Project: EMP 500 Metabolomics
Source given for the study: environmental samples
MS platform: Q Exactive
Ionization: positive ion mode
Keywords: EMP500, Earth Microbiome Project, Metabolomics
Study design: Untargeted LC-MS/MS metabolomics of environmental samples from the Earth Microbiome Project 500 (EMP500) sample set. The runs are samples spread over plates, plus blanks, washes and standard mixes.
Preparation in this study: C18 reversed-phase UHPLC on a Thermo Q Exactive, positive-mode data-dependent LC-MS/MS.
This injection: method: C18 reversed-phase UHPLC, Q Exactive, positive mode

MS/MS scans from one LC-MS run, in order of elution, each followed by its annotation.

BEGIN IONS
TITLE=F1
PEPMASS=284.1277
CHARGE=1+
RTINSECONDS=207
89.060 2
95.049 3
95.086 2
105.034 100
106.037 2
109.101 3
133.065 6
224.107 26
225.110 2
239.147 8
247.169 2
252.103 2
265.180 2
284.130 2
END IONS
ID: Best structure, with high confidence: methyl 2-benzamido-3-phenylpropanoate, COC(=O)C(Cc1ccccc1)NC(=O)c1ccccc1 (C17H17NO3, [M+H]+). (p = 0.98).
Chance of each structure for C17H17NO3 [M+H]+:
  0.98 methyl 2-benzamido-3-phenylpropanoate, COC(=O)C(Cc1ccccc1)NC(=O)c1ccccc1
  0.02 not listed
Assigned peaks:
  105.034 C7H5O+ benzoyl
  133.065 C9H9O+
  224.107 C15H14NO+ (*C(Cc1ccccc1)NC(=O)c1ccccc1)
  284.130 precursor

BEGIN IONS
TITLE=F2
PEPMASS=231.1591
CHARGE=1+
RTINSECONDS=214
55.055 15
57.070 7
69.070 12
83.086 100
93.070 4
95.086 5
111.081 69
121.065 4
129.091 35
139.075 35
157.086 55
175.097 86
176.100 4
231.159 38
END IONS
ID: C12H23O4+; most likely C12H22O4 as [M+H]+. No structure assigned. Class: Fatty Acyls. (p = 0.99).
Assigned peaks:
  55.055 C4H7+
  57.070 C4H9+
  69.070 C5H9+
  83.086 C6H11+
  93.070 C7H9+
  95.086 C7H11+
  111.081 C7H11O+
  129.091 C7H13O2+
  157.086 C8H13O3+
  175.097 C8H15O4+
  231.159 precursor

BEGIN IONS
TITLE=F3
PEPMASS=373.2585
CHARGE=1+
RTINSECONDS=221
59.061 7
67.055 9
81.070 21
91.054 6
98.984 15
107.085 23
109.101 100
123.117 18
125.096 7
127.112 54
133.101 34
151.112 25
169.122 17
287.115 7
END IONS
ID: Ion formula C20H37O6+; adduct and structure open. (p = 1.00).
Chance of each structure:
  0.09 verbalactone, CCCCCC1CC(O)CC(=O)OC(CCCCC)CC(O)CC(=O)O1 as [M+H]+
  0.04 4-Hydroxy-10-methyl-2-oxecanone, CC1CCCCCC(O)CC(=O)O1 as [2M+H]+
  0.04 4-hydroxy-6-(3-methylbutyl)oxan-2-one, CC(C)CCC1CC(O)CC(=O)O1 as [2M+H]+
  0.03 4-hydroxy-6-pentyloxan-2-one, CCCCCC1CC(O)CC(=O)O1 as [2M+H]+
  0.80 not listed
Assigned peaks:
  67.055 C5H7+
  81.070 C6H9+
  91.054 C7H7+
  107.085 C8H11+
  109.101 C8H13+
  123.117 C9H15+
  125.096 C8H13O+
  127.112 C8H15O+
  133.101 C10H13+
  151.112 C10H15O+
  169.122 C10H17O2+

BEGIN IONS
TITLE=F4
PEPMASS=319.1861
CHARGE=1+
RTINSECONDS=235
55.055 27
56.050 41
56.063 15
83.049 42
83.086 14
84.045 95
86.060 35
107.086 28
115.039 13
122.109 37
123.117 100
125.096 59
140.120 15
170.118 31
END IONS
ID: C14H27N2O6+; most likely C14H23NO6 as [M+NH4]+. No structure assigned. Another ion of the same compound would help confirm this. (p = 0.83).
Assigned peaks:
  55.055 C4H7+
  56.050 C3H6N+
  83.049 C5H7O+
  83.086 C6H11+
  84.045 C4H6NO+
  86.060 C4H8NO+
  107.086 C8H11+
  115.039 C5H7O3+
  123.117 C9H15+
  125.096 C8H13O+
  170.118 C9H16NO2+

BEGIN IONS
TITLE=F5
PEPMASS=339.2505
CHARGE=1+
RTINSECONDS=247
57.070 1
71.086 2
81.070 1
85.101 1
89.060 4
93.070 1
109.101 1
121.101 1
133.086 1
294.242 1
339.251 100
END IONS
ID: C18H36NaO4+; most likely C18H36O4 as [M+Na]+. No structure assigned. (p = 0.92).
Assigned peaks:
  57.070 C4H9+
  71.086 C5H11+
  81.070 C6H9+
  85.101 C6H13+
  93.070 C7H9+
  109.101 C8H13+
  121.101 C9H13+
  339.251 precursor

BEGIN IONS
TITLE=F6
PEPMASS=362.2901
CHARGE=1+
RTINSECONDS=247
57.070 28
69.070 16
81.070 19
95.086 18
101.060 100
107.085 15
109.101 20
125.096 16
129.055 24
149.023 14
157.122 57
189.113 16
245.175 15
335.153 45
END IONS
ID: C19H40NO5+; most likely C19H36O5 as [M+NH4]+. No structure assigned. (p = 0.94).
Chance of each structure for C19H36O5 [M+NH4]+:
  0.09 methyl 8-(5-octyl-1,2,4-trioxolan-3-yl)octanoate, CCCCCCCCC1OOC(CCCCCCCC(=O)OC)O1
  0.05 10-(9-hydroxynonoxy)-10-oxodecanoic acid, O=C(O)CCCCCCCCC(=O)OCCCCCCCCCO
  0.03 9-(10-hydroxydecoxy)-9-oxononanoic acid, O=C(O)CCCCCCCC(=O)OCCCCCCCCCCO
  0.83 not listed
Assigned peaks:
  57.070 C4H9+
  69.070 C5H9+
  81.070 C6H9+
  95.086 C7H11+
  101.060 C5H9O2+
  107.085 C8H11+
  109.101 C8H13+
  125.096 C8H13O+
  129.055 C6H9O3+
  157.122 C9H17O2+
  189.113 C9H17O4+
  245.175 C13H25O4+

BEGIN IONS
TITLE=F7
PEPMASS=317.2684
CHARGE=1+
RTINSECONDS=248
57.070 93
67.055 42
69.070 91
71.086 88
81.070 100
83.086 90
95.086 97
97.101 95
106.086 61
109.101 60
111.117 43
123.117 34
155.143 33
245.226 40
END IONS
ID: Ion formula C18H37O4+; adduct and structure open. Class: Fatty Acyls. (p = 1.00).
Assigned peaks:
  57.070 C4H9+
  67.055 C5H7+
  69.070 C5H9+
  71.086 C5H11+
  81.070 C6H9+
  83.086 C6H11+
  95.086 C7H11+
  97.101 C7H13+
  109.101 C8H13+
  111.117 C8H15+
  123.117 C9H15+
  155.143 C10H19O+
  245.226 C18H29+

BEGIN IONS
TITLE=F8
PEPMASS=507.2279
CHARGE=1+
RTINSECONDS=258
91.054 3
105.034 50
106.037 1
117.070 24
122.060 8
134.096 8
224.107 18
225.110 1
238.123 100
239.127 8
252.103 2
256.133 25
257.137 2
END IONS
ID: Asperphenamate, C32H30N2O4, [M+H]+, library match (level 2). SMILES O=C(NC(COC(=O)C(Cc1ccccc1)NC(=O)c1ccccc1)Cc1ccccc1)c1ccccc1. Belongs to Organic acids and derivatives / Carboxylic acids and derivatives.
Assigned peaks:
  105.034 C7H5O+ benzoyl
  117.070 C9H9+
  122.060 C7H8NO+ (*NC(=O)c1ccccc1)
  134.096 C9H12N+
  224.107 C15H14NO+ (*C(Cc1ccccc1)NC(=O)c1ccccc1)
  238.123 C16H16NO+ (*CC(Cc1ccccc1)NC(=O)c1ccccc1)
  252.103 C16H14NO2+
  256.133 C16H18NO2+

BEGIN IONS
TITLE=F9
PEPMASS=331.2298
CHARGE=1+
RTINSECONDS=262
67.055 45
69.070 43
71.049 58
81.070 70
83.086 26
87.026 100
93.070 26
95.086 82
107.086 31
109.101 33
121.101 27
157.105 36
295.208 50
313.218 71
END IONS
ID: Best formula C18H34O3S as [M+H]+; not identified further.
Assigned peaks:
  67.055 C5H7+
  69.070 C5H9+
  71.049 C4H7O+
  81.070 C6H9+
  83.086 C6H11+
  87.026 C4H7S+
  93.070 C7H9+
  95.086 C7H11+
  107.086 C8H11+
  109.101 C8H13+
  121.101 C9H13+
  157.105 C9H17S+
  295.208 C18H31OS+
  313.218 C18H33O2S+

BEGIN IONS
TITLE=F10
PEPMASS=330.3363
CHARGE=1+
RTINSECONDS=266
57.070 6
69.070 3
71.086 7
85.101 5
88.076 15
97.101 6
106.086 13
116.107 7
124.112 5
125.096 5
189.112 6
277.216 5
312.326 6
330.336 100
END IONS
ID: Ion formula C20H44NO2+; adduct and structure open. (p = 1.00).
Assigned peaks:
  57.070 C4H9+
  69.070 C5H9+
  71.086 C5H11+
  85.101 C6H13+
  97.101 C7H13+
  125.096 C8H13O+
  312.326 C20H42NO+
  330.336 precursor

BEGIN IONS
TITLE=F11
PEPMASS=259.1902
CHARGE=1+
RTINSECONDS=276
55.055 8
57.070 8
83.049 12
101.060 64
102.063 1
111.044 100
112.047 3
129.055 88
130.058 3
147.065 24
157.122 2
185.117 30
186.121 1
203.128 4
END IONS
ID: [M+H]+ of dibutyladipate (C14H26O4); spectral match. CCCCOC(=O)CCCCC(=O)OCCCC. Compound class: Lipids and lipid-like molecules > Fatty Acyls.
Assigned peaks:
  55.055 C4H7+
  57.070 C4H9+ (*CCCC)
  83.049 C5H7O+
  101.060 C5H9O2+ (*C(=O)OCCCC)
  111.044 C6H7O2+
  129.055 C6H9O3+
  147.065 C6H11O4+
  157.122 C9H17O2+ (*CCCCC(=O)OCCCC)
  185.117 C10H17O3+ (*C(=O)CCCCC(=O)OCCCC)

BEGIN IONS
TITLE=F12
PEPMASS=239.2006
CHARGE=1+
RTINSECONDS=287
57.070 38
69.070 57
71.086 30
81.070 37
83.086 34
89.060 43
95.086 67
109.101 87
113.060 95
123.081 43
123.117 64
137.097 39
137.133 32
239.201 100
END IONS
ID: Ion formula C15H27O2+; adduct and structure open. (p = 1.00).
Assigned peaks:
  57.070 C4H9+
  69.070 C5H9+
  71.086 C5H11+
  81.070 C6H9+
  83.086 C6H11+
  95.086 C7H11+
  109.101 C8H13+
  113.060 C6H9O2+
  123.081 C8H11O+
  123.117 C9H15+
  137.097 C9H13O+
  137.133 C10H17+
  239.201 precursor

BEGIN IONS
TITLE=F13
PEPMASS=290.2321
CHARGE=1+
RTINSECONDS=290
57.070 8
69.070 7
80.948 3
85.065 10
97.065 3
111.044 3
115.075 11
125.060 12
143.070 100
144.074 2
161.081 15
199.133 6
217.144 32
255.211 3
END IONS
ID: C15H32NO4+; most likely C15H28O4 as [M+NH4]+. No structure assigned. (p = 0.97).
Assigned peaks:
  57.070 C4H9+
  69.070 C5H9+
  85.065 C5H9O+
  115.075 C6H11O2+
  125.060 C7H9O2+
  143.070 C7H11O3+
  161.081 C7H13O4+
  217.144 C11H21O4+

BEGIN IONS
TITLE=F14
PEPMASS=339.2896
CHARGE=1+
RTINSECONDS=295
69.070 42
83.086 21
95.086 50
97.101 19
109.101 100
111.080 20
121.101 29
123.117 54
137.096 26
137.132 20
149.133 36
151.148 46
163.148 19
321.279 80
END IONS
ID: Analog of FA 18:2;O; mass difference +42.0470, +C3H6. So [M+H]+ of C21H38O3. The link is tentative.
Assigned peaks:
  69.070 C5H9+
  83.086 C6H11+
  95.086 C7H11+
  97.101 C7H13+
  109.101 C8H13+
  111.080 C7H11O+
  121.101 C9H13+
  123.117 C9H15+
  137.132 C10H17+
  149.133 C11H17+
  151.148 C11H19+
  163.148 C12H19+
  321.279 C21H37O2+

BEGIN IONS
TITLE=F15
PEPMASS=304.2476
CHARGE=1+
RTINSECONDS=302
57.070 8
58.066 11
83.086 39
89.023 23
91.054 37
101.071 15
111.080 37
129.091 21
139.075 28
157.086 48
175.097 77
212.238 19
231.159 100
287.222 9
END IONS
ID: Ion formula C16H34NO4+; adduct and structure open. (p = 0.98).
Assigned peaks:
  57.070 C4H9+
  83.086 C6H11+
  89.023 C3H5O3+
  91.054 C7H7+
  111.080 C7H11O+
  129.091 C7H13O2+
  139.075 C8H11O2+
  157.086 C8H13O3+
  175.097 C8H15O4+
  212.238 C14H30N+
  231.159 C12H23O4+
  287.222 C16H31O4+

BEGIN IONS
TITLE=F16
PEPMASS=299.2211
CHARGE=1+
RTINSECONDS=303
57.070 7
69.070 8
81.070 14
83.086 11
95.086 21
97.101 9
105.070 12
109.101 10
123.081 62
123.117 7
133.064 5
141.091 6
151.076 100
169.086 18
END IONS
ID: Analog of Dibutyl nonanedioate (CCCCOC(=O)CCCCCCCC(=O)OCCCC); mass difference -2.0157, -H2. Formula C17H30O4, [M+H]+. The formula is firmer than the structure.
Assigned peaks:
  57.070 C4H9+
  69.070 C5H9+
  81.070 C6H9+
  83.086 C6H11+
  95.086 C7H11+
  97.101 C7H13+
  105.070 C8H9+
  109.101 C8H13+
  123.081 C8H11O+
  123.117 C9H15+
  133.064 C9H9O+
  141.091 C8H13O2+
  151.076 C9H11O2+
  169.086 C9H13O3+

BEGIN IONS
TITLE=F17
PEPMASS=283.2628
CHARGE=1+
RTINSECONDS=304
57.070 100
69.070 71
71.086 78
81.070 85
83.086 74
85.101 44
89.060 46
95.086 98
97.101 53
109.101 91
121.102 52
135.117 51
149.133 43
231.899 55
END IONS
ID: C18H34O2, [M+H]+: FA 18:1 or an isomer (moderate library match). Double-bond position and branching are not determined. Compound class: fatty acid.
Assigned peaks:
  57.070 C4H9+
  69.070 C5H9+
  71.086 C5H11+
  81.070 C6H9+
  83.086 C6H11+
  85.101 C6H13+
  95.086 C7H11+
  97.101 C7H13+
  109.101 C8H13+
  121.102 C9H13+
  135.117 C10H15+
  149.133 C11H17+

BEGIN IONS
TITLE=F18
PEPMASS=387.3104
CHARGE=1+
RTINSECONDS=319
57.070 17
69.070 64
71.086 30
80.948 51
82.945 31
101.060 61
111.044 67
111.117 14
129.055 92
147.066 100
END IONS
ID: C22H43O5+; most likely C22H42O5 as [M+H]+. No structure assigned. Class: Fatty Acyls. (p = 0.97).
Assigned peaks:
  57.070 C4H9+
  69.070 C5H9+
  71.086 C5H11+
  101.060 C5H9O2+
  111.044 C6H7O2+
  111.117 C8H15+
  129.055 C6H9O3+
  147.066 C6H11O4+

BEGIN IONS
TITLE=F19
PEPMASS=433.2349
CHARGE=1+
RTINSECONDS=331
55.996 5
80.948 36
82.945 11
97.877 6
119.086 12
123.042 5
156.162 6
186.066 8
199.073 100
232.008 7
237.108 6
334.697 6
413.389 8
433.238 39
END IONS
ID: C26H34NaO4+; most likely C26H34O4 as [M+Na]+. No structure assigned. Another ion of the same compound would help confirm this. (p = 0.93).
Assigned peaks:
  119.086 C9H11+
  123.042 C5H8NaO2+
  199.073 C11H12NaO2+
  433.238 precursor
